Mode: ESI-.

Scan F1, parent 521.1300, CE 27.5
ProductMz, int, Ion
169.014, 1000, C7H5O5-
521.128, 803, C24H25O13- (precursor)
125.024, 780, C6H5O3-
271.046, 723, C11H11O8-
211.025, 590, C9H7O6-
59.014, 323, C2H3O2-
207.066, 251, C11H11O4-
165.040, 216, C5H9O6-
313.056, 189, C13H13O9-
71.014, 174, C3H3O2-
123.009, 162, 
168.006, 160, C7H4O5-•
151.004, 153, 
389.255, 126, 
107.014, 114, 
439.088, 109, C19H19O12-
75.009, 104, C2H3O3-
331.067, 96, C13H15O10-
85.029, 84, C4H5O2-
73.029, 81, C3H5O2-
89.024, 67, C3H5O3-
140.012, 64, 
Assignment: Likely formula C24H26O13 ([M-H]-, ion C24H25O13-). (p = 0.99).

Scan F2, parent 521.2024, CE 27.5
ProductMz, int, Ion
521.204, 1000, C26H33O11- (precursor)
271.046, 590, C11H11O8-
211.025, 522, C9H7O6-
373.259, 511, 
169.014, 454, C7H5O5-
125.024, 297, C6H5O3-
59.014, 130, C2H3O2-
168.006, 112, C7H4O5-•
257.176, 110, C14H25O4-
123.009, 106, 
71.014, 88, C3H3O2-
107.014, 65, 
151.004, 57, 
101.024, 53, C4H5O3-
139.004, 53, 
331.067, 52, C13H15O10-
73.030, 48, C3H5O2-
85.029, 46, C4H5O2-
140.012, 46, 
389.254, 41, 
374.262, 36, 
89.024, 35, C3H5O3-
Assignment: Likely formula C26H34O11 ([M-H]-, ion C26H33O11-). Class: Fatty Acyls. (p = 0.94).
Possible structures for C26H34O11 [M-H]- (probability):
CC1=CC(=O)CC(C)(C)C1C=CC(C)OC1OC(COC(=O)c2cc(O)c(O)c(O)c2)C(O)C(O)C1O: 22%
not listed: 78%

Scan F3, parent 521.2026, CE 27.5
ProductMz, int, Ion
271.046, 1000, C11H11O8-
521.203, 753, C26H33O11- (precursor)
211.025, 662, C9H7O6-
389.254, 656, 
169.014, 485, C7H5O5-
125.025, 350, C6H5O3-
59.014, 157, C2H3O2-
331.067, 150, C13H15O10-
168.007, 132, C7H4O5-•
201.113, 97, C10H17O4-
71.014, 90, C3H3O2-
373.259, 89, 
73.029, 77, C3H5O2-
123.009, 77, 
301.202, 65, 
107.014, 54, 
101.025, 51, C4H5O3-
70.059, 47, 
390.258, 45, 
185.119, 44, C10H17O3-
371.243, 44, 
85.029, 42, C4H5O2-
Assignment: Likely formula C26H34O11 ([M-H]-, ion C26H33O11-). Class: Fatty Acyls. (p = 0.94).
Possible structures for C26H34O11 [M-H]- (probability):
CC1=CC(=O)CC(C)(C)C1C=CC(C)OC1OC(COC(=O)c2cc(O)c(O)c(O)c2)C(O)C(O)C1O: 23%
not listed: 77%

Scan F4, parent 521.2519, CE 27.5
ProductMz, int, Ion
521.252, 1000, C24H42O10P- (precursor)
293.212, 697, C18H29O3-
152.996, 495, C3H6O5P-
78.959, 364, O3P-
195.139, 157, C12H19O2-
61.988, 99, 
223.134, 86, C13H19O3-
171.007, 48, C3H8O6P-
275.202, 46, C18H27O2-
294.215, 44, 
227.033, 42, C6H12O7P-
96.970, 34, H2O4P-
245.043, 24, 
Assignment: Ion formula C24H42O10P-; adduct and structure open. Class: Glycerophospholipids. (p = 0.98).

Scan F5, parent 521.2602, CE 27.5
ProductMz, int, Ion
59.014, 1000, C2H3O2-
163.061, 570, C6H11O5-
101.024, 518, C4H5O3-
71.014, 487, C3H3O2-
61.988, 321, 
89.025, 254, C3H5O3-
73.029, 252, C3H5O2-
461.239, 222, C22H37O10-
205.072, 206, C8H13O6-
85.030, 168, C4H5O2-
125.025, 163, C6H5O3-
113.024, 154, C5H5O3-
169.014, 151, C7H5O5-
103.040, 148, C4H7O3-
119.035, 128, C4H7O4-
143.035, 111, C6H7O4-
359.280, 105, C20H39O5-
87.009, 78, C3H3O3-
131.035, 74, C5H7O4-
145.051, 68, C6H9O4-
83.014, 59, C4H3O2-
99.009, 53, C4H3O3-
Assignment: Ion formula C24H41O12-; adduct and structure open. (p = 1.00).

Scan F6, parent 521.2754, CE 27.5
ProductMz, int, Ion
521.275, 1000, C28H41O9- (precursor)
161.024, 850, C9H5O3-
135.045, 411, C8H7O2-
429.228, 369, C25H33O6-
133.030, 203, C8H5O2-
179.035, 190, C9H7O4-
447.239, 161, C25H35O7-
134.038, 94, C8H6O2-•
285.207, 94, C16H29O4-
137.025, 58, C7H5O3-
293.213, 40, C18H29O3-
145.029, 34, C9H5O2-
430.232, 34, 
119.050, 30, 
162.028, 28, 
Assignment: Ion formula C28H41O9-; adduct and structure open. (p = 0.99).

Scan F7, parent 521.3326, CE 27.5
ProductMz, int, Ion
521.336, 1000, C26H49O10- (precursor)
373.259, 499, C20H37O6-
71.014, 275, C3H3O2-
101.024, 255, C4H5O3-
359.280, 180, C20H39O5-
59.014, 174, C2H3O2-
85.029, 158, C4H5O2-
169.014, 148, C7H5O5-
113.024, 110, C5H5O3-
125.025, 109, C6H5O3-
73.029, 102, C3H5O2-
201.150, 95, C11H21O3-
111.009, 66, C5H3O3-
83.014, 62, C4H3O2-
271.046, 62, 
161.046, 47, C6H9O5-
211.024, 46, C9H7O6-
55.019, 45, C3H3O-
89.024, 44, C3H5O3-
99.009, 44, C4H3O3-
374.263, 40, 
185.118, 38, C10H17O3-
Assignment: Likely formula C26H50O10 ([M-H]-, ion C26H49O10-). (p = 0.92).

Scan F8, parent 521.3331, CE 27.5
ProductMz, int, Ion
521.335, 1000, C26H49O10- (precursor)
373.259, 300, C20H37O6-
71.014, 252, C3H3O2-
101.024, 224, C4H5O3-
59.014, 204, C2H3O2-
85.030, 144, C4H5O2-
359.280, 137, C20H39O5-
113.024, 105, C5H5O3-
73.029, 103, C3H5O2-
169.014, 76, C7H5O5-
227.071, 71, C14H11O3-
83.014, 70, C4H3O2-
201.150, 66, C11H21O3-
125.024, 65, C6H5O3-
137.024, 54, C7H5O3-
93.035, 53, C6H5O-
99.009, 50, C4H3O3-
89.024, 45, C3H5O3-
161.045, 44, C6H9O5-
55.019, 41, C3H3O-
111.009, 39, C5H3O3-
61.988, 32, 
Assignment: Ion formula C26H49O10-; adduct and structure open. (p = 0.98).

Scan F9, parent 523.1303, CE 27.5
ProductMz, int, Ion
433.135, 1000, C18H25O12-
88.988, 720, C2HO4-
169.014, 503, C7H5O5-
125.024, 442, C6H5O3-
111.009, 193, C5H3O3-
191.020, 111, C6H7O7-
123.009, 104, 
60.993, 91, CHO3-
151.004, 79, 
87.009, 67, C3H3O3-
434.140, 67, 
485.091, 60, 
71.014, 57, C3H3O2-
59.014, 53, C2H3O2-
115.004, 49, C4H3O4-
175.024, 49, C6H7O6-
177.019, 46, C9H5O4-
107.014, 45, 
139.003, 45, 
85.029, 41, C4H5O2-
133.014, 38, 
167.034, 38, 
Assignment: Tentative composition C20H27O16-. (p = 0.51).

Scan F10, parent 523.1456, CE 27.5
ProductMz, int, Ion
523.145, 1000, C24H27O13- (precursor)
211.025, 825, C9H7O6-
271.046, 796, C11H11O8-
169.014, 495, C7H5O5-
125.024, 353, C6H5O3-
371.134, 337, 
168.006, 193, C7H4O5-•
59.014, 164, C2H3O2-
89.024, 91, C3H5O3-
71.014, 85, C3H3O2-
101.025, 66, C4H5O3-
113.025, 46, C5H5O3-
107.014, 45, 
140.011, 44, 
331.067, 41, C13H15O10-
139.004, 39, 
243.123, 38, 
123.008, 36, 
272.048, 36, 
119.035, 30, 
111.008, 26, 
124.016, 25, 
Assignment: Likely formula C24H28O13 ([M-H]-, ion C24H27O13-). (p = 0.99).

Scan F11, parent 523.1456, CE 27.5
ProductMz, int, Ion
523.145, 1000, C24H27O13- (precursor)
209.082, 711, C11H13O4-
125.025, 570, C6H5O3-
169.014, 542, C7H5O5-
165.092, 335, C10H13O2-
59.014, 254, C2H3O2-
61.988, 150, 
313.056, 147, C13H13O9-
71.014, 140, C3H3O2-
271.046, 125, C11H11O8-
360.281, 117, 
96.960, 105, 
211.025, 92, C9H7O6-
101.024, 84, C4H5O3-
81.035, 80, C5H5O-
272.049, 80, 
167.035, 75, C8H7O4-
233.082, 72, C13H13O4-
85.029, 69, C4H5O2-
151.003, 67, 
168.006, 62, 
123.009, 61, 
Assignment: Ion formula C24H27O13-; adduct and structure open. (p = 1.00).

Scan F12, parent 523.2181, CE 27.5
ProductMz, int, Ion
523.218, 1000, C26H35O11- (precursor)
169.014, 400, C7H5O5-
125.025, 290, C6H5O3-
123.009, 152, 
151.004, 108, 
59.014, 82, C2H3O2-
211.025, 67, C9H7O6-
107.014, 58, 
139.004, 57, 
168.006, 49, C7H4O5-•
140.012, 47, C6H4O4-•
271.046, 44, 
71.014, 43, C3H3O2-
111.009, 30, C5H3O3-
61.988, 26, 
101.024, 26, C4H5O3-
95.014, 25, C5H3O2-
313.056, 25, 
89.025, 20, 
85.029, 15, C4H5O2-
136.988, 15, 
83.014, 13, C4H3O2-
Assignment: [M-H]- of C26H36O11; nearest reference CC1=CC(=O)CC(C)(C)C1CCC(C)OC1OC(COC(=O)c2cc(O)c(O)c(O)c2)C(O)C(O)C1O, or a close isomer. (Lipids and lipid-like molecules / Fatty Acyls).

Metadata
Source given for the study: Calliandra haematocephala
Mass spectrometer: Q Exactive
Study: Reference metabolome of Calliandra haematocephala, several tissues, redundant spectra removed
